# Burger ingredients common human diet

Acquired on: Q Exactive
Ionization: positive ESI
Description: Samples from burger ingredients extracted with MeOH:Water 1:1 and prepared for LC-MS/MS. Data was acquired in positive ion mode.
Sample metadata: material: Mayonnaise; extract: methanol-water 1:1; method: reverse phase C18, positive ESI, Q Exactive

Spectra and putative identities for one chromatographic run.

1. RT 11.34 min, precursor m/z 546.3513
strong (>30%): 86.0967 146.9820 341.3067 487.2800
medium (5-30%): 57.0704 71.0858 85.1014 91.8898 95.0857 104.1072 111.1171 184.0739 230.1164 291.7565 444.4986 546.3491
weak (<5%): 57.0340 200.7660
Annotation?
Ion formula C26H54NNaO7P+; adduct and structure open. Likely class: Glycerophospholipids.
Peak formulas, by exact mass: 546.3491: precursor | 487.2800: C23H45NaO7P+ (loss of C3H9N) | 146.9820: C2H5NaO4P+ | 111.1171: C8H15+ | 104.1072: C5H14NO+ | 95.0857: C7H11+ | 86.0967: C5H12N+ | 85.1014: C6H13+ | 71.0858: C5H11+ | 57.0704: C4H9+ | 57.0340: C3H5O+

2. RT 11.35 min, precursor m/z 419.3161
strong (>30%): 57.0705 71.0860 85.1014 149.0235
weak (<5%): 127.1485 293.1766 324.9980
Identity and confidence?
C26H42O4, seen as [M+H]+. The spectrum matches Diisononyl phthalate, CC(C)CCCCCCOC(=O)c1ccccc1C(=O)OCCCCCCC(C)C (MSI level 2). Regioisomers cannot be ruled out by MS2. Belongs to Benzenoids / Benzene and substituted derivatives.
Peak formulas, by exact mass: 149.0235: C8H5O3+ | 85.1014: C6H13+ | 71.0860: C5H11+ | 57.0705: C4H9+

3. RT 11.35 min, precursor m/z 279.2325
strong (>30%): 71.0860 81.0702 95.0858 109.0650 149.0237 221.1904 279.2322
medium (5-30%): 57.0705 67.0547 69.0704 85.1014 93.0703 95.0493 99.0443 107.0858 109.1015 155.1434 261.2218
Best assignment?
Ion formula C18H31O2+; adduct and structure open.
Peak formulas, by exact mass: 279.2322: precursor | 261.2218: C18H29O+ (loss of H2O) | 221.1904: C15H25O+ (loss of C3H6O) | 155.1434: C10H19O+ (loss of C8H12O) | 109.1015: C8H13+ (loss of C10H18O2) | 109.0650: C7H9O+ (loss of C11H22O) | 107.0858: C8H11+ (loss of C10H20O2) | 99.0443: C5H7O2+ (loss of C13H24) | 95.0858: C7H11+ (loss of C11H20O2) | 95.0493: C6H7O+ (loss of C12H24O) | 93.0703: C7H9+ (loss of C11H22O2) | 85.1014: C6H13+ (loss of C12H18O2) | 81.0702: C6H9+ (loss of C12H22O2) | 71.0860: C5H11+ | 69.0704: C5H9+ | 67.0547: C5H7+ | 57.0705: C4H9+

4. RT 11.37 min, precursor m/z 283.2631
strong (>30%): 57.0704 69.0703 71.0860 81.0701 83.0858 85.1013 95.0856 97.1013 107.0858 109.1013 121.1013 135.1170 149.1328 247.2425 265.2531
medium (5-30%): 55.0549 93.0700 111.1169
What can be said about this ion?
Likely formula C18H34O2 ([M+H]+, ion C18H35O2+).
Peak formulas, by exact mass: 265.2531: C18H33O+ (loss of H2O) | 247.2425: C18H31+ (loss of 2 H2O) | 149.1328: C11H17+ (loss of C7H18O2) | 135.1170: C10H15+ (loss of C8H20O2) | 121.1013: C9H13+ (loss of C9H22O2) | 111.1169: C8H15+ (loss of C10H20O2) | 109.1013: C8H13+ (loss of C10H22O2) | 107.0858: C8H11+ (loss of C10H24O2) | 97.1013: C7H13+ (loss of C11H22O2) | 95.0856: C7H11+ (loss of C11H24O2) | 93.0700: C7H9+ (loss of C11H26O2) | 85.1013: C6H13+ (loss of C12H22O2) | 83.0858: C6H11+ | 81.0701: C6H9+ | 71.0860: C5H11+ | 69.0703: C5H9+ | 57.0704: C4H9+ | 55.0549: C4H7+

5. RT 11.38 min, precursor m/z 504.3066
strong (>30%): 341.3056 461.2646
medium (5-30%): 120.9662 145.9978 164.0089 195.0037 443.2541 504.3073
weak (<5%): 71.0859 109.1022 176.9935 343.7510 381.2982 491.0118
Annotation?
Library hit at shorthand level: LPE 18:0 | C23H48NO7P | [M+Na]+. Class: lysophosphatidylethanolamine.
Peak formulas, by exact mass: 504.3073: precursor | 461.2646: C21H43NaO7P+ (loss of C2H5N) | 443.2541: C21H41NaO6P+ (loss of C2H7NO) | 381.2982: C21H42NaO4+ (loss of C2H6NO3P) | 341.3056: C21H41O3+ (loss of C2H7NNaO4P) | 195.0037: C3H9NaO6P+ | 176.9935: C3H7NaO5P+ | 164.0089: C2H8NNaO4P+ | 145.9978: C2H6NNaO3P+

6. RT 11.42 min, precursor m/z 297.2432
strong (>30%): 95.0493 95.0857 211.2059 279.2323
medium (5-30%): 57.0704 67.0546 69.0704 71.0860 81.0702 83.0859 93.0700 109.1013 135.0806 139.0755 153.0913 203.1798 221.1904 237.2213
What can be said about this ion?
Ion formula C18H33O3+; adduct and structure open.
Peak formulas, by exact mass: 279.2323: C18H31O2+ (loss of H2O) | 237.2213: C16H29O+ (loss of C2H4O2) | 221.1904: C15H25O+ (loss of C3H8O2) | 211.2059: C14H27O+ (loss of C4H6O2) | 203.1798: C15H23+ (loss of C3H10O3) | 153.0913: C9H13O2+ (loss of C9H20O) | 139.0755: C8H11O2+ (loss of C10H22O) | 135.0806: C9H11O+ (loss of C9H22O2) | 109.1013: C8H13+ (loss of C10H20O3) | 95.0857: C7H11+ | 95.0493: C6H7O+ | 93.0700: C7H9+ | 83.0859: C6H11+ | 81.0702: C6H9+ | 71.0860: C5H11+ | 69.0704: C5H9+ | 67.0546: C5H7+ | 57.0704: C4H9+

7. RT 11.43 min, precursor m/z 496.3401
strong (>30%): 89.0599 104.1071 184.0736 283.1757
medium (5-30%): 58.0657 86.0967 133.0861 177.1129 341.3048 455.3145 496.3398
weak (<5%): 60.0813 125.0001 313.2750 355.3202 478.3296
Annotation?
Level 3: LPC 16:0 | C24H50NO7P | [M+H]+.
Peak formulas, by exact mass: 496.3398: precursor | 455.3145: C22H48O7P+ (loss of C2H3N) | 341.3048: C21H41O3+ (loss of C3H10NO4P) | 184.0736: C5H15NO4P+ | 125.0001: C2H6O4P+ | 104.1071: C5H14NO+ | 86.0967: C5H12N+ | 60.0813: C3H10N+ | 58.0657: C3H8N+

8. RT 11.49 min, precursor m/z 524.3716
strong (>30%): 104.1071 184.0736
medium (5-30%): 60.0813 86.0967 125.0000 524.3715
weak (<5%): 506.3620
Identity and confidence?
[M+H]+ of LPC 18:0, C26H54NO7P (rule-based lipid annotation). Branching and the place of the chain on the backbone are not determined.
Peak formulas, by exact mass: 524.3715: precursor | 184.0736: C5H15NO4P+ | 125.0000: C2H6O4P+ | 104.1071: C5H14NO+ | 86.0967: C5H12N+ | 60.0813: C3H10N+

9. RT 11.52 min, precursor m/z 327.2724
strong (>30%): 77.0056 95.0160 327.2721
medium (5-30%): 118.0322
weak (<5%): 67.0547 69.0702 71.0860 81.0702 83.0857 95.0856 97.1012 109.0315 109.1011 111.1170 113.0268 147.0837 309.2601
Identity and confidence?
Not annotated.

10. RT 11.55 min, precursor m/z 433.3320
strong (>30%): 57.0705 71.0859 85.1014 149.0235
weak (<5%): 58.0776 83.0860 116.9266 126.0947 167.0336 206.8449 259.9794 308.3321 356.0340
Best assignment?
Ion formula C27H45O4+; adduct and structure open. Likely class: Benzene and substituted derivatives.
Peak formulas, by exact mass: 149.0235: C8H5O3+ | 85.1014: C6H13+ | 71.0859: C5H11+ | 57.0705: C4H9+

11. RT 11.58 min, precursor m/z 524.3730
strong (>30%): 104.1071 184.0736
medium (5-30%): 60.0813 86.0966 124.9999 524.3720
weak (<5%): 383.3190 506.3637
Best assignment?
Fragments are those of a lysophosphatidylcholine. Mass fits LPC 18:0, C26H54NO7P, as [M+H]+.
Peak formulas, by exact mass: 524.3720: precursor | 184.0736: C5H15NO4P+ | 124.9999: C2H6O4P+ | 104.1071: C5H14NO+ | 86.0966: C5H12N+ | 60.0813: C3H10N+

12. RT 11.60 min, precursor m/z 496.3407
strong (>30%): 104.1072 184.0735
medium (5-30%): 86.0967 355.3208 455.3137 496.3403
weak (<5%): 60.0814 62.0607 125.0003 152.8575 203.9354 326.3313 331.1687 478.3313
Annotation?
Ion formula C24H51NO7P+; adduct and structure open. Likely class: Glycerophospholipids.
Peak formulas, by exact mass: 496.3403: precursor | 478.3313: C24H49NO6P+ (loss of H2O) | 455.3137: C22H48O7P+ (loss of C2H3N) | 355.3208: C22H43O3+ (loss of C2H8NO4P) | 184.0735: C5H15NO4P+ | 125.0003: C2H6O4P+ | 104.1072: C5H14NO+ | 86.0967: C5H12N+ | 60.0814: C3H10N+

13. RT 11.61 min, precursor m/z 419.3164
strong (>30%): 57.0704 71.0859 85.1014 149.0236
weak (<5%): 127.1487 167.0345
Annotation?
Formula only (level 4): C26H42O4, [M+H]+.
Peak formulas, by exact mass: 149.0236: C8H5O3+ | 85.1014: C6H13+ | 71.0859: C5H11+ | 57.0704: C4H9+

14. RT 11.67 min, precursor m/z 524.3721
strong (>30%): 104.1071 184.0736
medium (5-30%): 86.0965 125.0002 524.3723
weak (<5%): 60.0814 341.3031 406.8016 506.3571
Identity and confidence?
Lipid: LPC 18:0 (C26H54NO7P, [M+H]+).
Peak formulas, by exact mass: 524.3723: precursor | 184.0736: C5H15NO4P+ | 125.0002: C2H6O4P+ | 104.1071: C5H14NO+ | 86.0965: C5H12N+

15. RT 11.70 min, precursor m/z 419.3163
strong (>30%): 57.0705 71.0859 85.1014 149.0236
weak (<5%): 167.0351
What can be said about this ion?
Ion C26H43O4+; neutral C26H42O4, RDBE 6; structure open.
Peak formulas, by exact mass: 149.0236: C8H5O3+ | 85.1014: C6H13+ | 71.0859: C5H11+ | 57.0705: C4H9+

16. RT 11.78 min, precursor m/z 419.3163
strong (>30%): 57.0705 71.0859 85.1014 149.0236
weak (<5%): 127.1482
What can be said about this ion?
C26H43O4+ fits the precursor and fragments; [M+H]+ of C26H42O4. Structure not assigned.
Peak formulas, by exact mass: 149.0236: C8H5O3+ | 85.1014: C6H13+ | 71.0859: C5H11+ | 57.0705: C4H9+

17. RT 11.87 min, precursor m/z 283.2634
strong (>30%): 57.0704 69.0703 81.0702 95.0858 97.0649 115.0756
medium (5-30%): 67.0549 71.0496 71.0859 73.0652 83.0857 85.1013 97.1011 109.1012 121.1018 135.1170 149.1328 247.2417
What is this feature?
Likely formula C18H34O2 ([M+H]+, ion C18H35O2+).
Candidates for C18H34O2 [M+H]+, with the chance of each: dodecyl hex-5-enoate, C=CCCCC(=O)OCCCCCCCCCCCC, p=0.24 | dodecyl 2-methylpent-4-enoate, C=CCC(C)C(=O)OCCCCCCCCCCCC, p=0.04 | other, p=0.72
Peak formulas, by exact mass: 247.2417: C18H31+ (loss of 2 H2O) | 149.1328: C11H17+ (loss of C7H18O2) | 135.1170: C10H15+ (loss of C8H20O2) | 121.1018: C9H13+ (loss of C9H22O2) | 115.0756: C6H11O2+ (loss of C12H24) | 109.1012: C8H13+ (loss of C10H22O2) | 97.1011: C7H13+ (loss of C11H22O2) | 97.0649: C6H9O+ (loss of C12H26O) | 95.0858: C7H11+ (loss of C11H24O2) | 85.1013: C6H13+ (loss of C12H22O2) | 83.0857: C6H11+ | 81.0702: C6H9+ | 73.0652: C4H9O+ | 71.0859: C5H11+ | 71.0496: C4H7O+ | 69.0703: C5H9+ | 67.0549: C5H7+ | 57.0704: C4H9+

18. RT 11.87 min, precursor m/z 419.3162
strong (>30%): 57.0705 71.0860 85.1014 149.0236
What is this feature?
Level 4: C26H42O4 | [M+H]+.
Peak formulas, by exact mass: 149.0236: C8H5O3+ | 85.1014: C6H13+ | 71.0860: C5H11+ | 57.0705: C4H9+

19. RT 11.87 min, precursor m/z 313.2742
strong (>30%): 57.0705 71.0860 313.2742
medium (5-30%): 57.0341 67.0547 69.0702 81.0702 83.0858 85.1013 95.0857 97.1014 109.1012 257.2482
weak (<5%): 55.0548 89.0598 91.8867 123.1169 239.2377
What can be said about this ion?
Ion formula C19H37O3+; adduct and structure open. Likely class: Glycerolipids.
Peak formulas, by exact mass: 313.2742: precursor | 257.2482: C16H33O2+ (loss of C3H4O) | 239.2377: C16H31O+ (loss of C3H6O2) | 123.1169: C9H15+ (loss of C10H22O3) | 109.1012: C8H13+ | 97.1014: C7H13+ | 95.0857: C7H11+ | 85.1013: C6H13+ | 83.0858: C6H11+ | 81.0702: C6H9+ | 71.0860: C5H11+ | 69.0702: C5H9+ | 67.0547: C5H7+ | 57.0705: C4H9+ | 57.0341: C3H5O+ | 55.0548: C4H7+

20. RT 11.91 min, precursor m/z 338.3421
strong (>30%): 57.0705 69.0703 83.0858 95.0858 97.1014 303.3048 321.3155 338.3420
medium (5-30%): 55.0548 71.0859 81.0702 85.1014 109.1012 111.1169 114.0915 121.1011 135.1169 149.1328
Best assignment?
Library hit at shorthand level: FA 22:1 amide | C22H43NO | [M+H]+. Compound class: fatty acid amide.
Peak formulas, by exact mass: 338.3420: precursor | 321.3155: C22H41O+ (loss of NH3) | 303.3048: C22H39+ (loss of H2O + NH3) | 149.1328: C11H17+ (loss of C11H27NO) | 135.1169: C10H15+ | 121.1011: C9H13+ | 114.0915: C6H12NO+ | 111.1169: C8H15+ | 109.1012: C8H13+ | 97.1014: C7H13+ | 95.0858: C7H11+ | 85.1014: C6H13+ | 83.0858: C6H11+ | 81.0702: C6H9+ | 71.0859: C5H11+ | 69.0703: C5H9+ | 57.0705: C4H9+ | 55.0548: C4H7+

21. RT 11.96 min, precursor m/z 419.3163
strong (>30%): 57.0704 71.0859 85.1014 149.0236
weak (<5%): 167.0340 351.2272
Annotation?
Level 4: C26H42O4 | [M+H]+.
Peak formulas, by exact mass: 149.0236: C8H5O3+ | 85.1014: C6H13+ | 71.0859: C5H11+ | 57.0704: C4H9+

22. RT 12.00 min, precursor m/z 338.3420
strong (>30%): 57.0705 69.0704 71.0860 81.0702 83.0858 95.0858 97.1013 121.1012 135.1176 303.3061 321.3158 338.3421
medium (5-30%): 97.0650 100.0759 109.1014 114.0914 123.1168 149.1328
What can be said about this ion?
Lipid FA 22:1 amide (C22H43NO, [M+H]+), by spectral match. Belongs to fatty acid amide.
Peak formulas, by exact mass: 338.3421: precursor | 321.3158: C22H41O+ (loss of NH3) | 303.3061: C22H39+ (loss of H2O + NH3) | 149.1328: C11H17+ (loss of C11H27NO) | 135.1176: C10H15+ | 123.1168: C9H15+ | 121.1012: C9H13+ | 114.0914: C6H12NO+ | 109.1014: C8H13+ | 100.0759: C5H10NO+ | 97.1013: C7H13+ | 97.0650: C6H9O+ | 95.0858: C7H11+ | 83.0858: C6H11+ | 81.0702: C6H9+ | 71.0860: C5H11+ | 69.0704: C5H9+ | 57.0705: C4H9+

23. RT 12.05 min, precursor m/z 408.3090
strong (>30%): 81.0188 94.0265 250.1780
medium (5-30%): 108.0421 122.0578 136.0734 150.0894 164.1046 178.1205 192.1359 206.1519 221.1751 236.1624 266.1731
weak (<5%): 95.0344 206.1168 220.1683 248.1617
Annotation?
No confident match or formula.

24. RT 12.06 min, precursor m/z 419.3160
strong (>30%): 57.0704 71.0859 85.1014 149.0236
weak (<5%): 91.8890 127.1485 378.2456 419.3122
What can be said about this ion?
Precursor ion composition C26H43O4+; no structure assigned.
Peak formulas, by exact mass: 419.3122: precursor | 149.0236: C8H5O3+ | 85.1014: C6H13+ | 71.0859: C5H11+ | 57.0704: C4H9+

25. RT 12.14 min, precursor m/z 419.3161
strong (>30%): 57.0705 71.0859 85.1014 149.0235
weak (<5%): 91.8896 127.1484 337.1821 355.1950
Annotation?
Formula C26H42O4 ([M+H]+), rings plus double bonds: 6. No structure assigned.
Peak formulas, by exact mass: 149.0235: C8H5O3+ | 85.1014: C6H13+ | 71.0859: C5H11+ | 57.0705: C4H9+

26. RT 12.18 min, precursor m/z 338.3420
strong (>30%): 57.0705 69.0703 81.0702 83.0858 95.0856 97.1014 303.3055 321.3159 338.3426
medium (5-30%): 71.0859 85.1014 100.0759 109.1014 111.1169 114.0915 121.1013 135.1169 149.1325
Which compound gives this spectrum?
FA 22:1 amide, C22H43NO, [M+H]+ (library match). (fatty acid amide).
Peak formulas, by exact mass: 338.3426: precursor | 321.3159: C22H41O+ (loss of NH3) | 303.3055: C22H39+ (loss of H2O + NH3) | 149.1325: C11H17+ (loss of C11H27NO) | 135.1169: C10H15+ | 121.1013: C9H13+ | 114.0915: C6H12NO+ | 111.1169: C8H15+ | 109.1014: C8H13+ | 100.0759: C5H10NO+ | 97.1014: C7H13+ | 95.0856: C7H11+ | 85.1014: C6H13+ | 83.0858: C6H11+ | 81.0702: C6H9+ | 71.0859: C5H11+ | 69.0703: C5H9+ | 57.0705: C4H9+

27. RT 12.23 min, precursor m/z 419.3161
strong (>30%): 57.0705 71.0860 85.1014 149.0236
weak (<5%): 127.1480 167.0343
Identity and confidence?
Best formula C26H42O4 as [M+H]+; not identified further.
Peak formulas, by exact mass: 149.0236: C8H5O3+ | 85.1014: C6H13+ | 71.0860: C5H11+ | 57.0705: C4H9+

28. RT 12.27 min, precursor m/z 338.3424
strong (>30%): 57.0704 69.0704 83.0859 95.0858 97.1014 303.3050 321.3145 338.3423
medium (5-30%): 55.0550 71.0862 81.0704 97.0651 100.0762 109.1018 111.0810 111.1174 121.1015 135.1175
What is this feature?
Lipid FA 22:1 amide (C22H43NO, [M+H]+), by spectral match. Class: fatty acid amide.
Peak formulas, by exact mass: 338.3423: precursor | 303.3050: C22H39+ (loss of H2O + NH3) | 135.1175: C10H15+ | 121.1015: C9H13+ | 111.1174: C8H15+ | 111.0810: C7H11O+ | 109.1018: C8H13+ | 100.0762: C5H10NO+ | 97.1014: C7H13+ | 97.0651: C6H9O+ | 95.0858: C7H11+ | 83.0859: C6H11+ | 81.0704: C6H9+ | 71.0862: C5H11+ | 69.0704: C5H9+ | 57.0704: C4H9+ | 55.0550: C4H7+

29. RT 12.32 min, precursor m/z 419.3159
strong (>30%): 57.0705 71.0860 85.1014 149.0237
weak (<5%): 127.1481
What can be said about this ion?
Formula only (level 4): ion C26H43O4+; adduct uncertain.
Peak formulas, by exact mass: 149.0237: C8H5O3+ | 85.1014: C6H13+ | 71.0860: C5H11+ | 57.0705: C4H9+
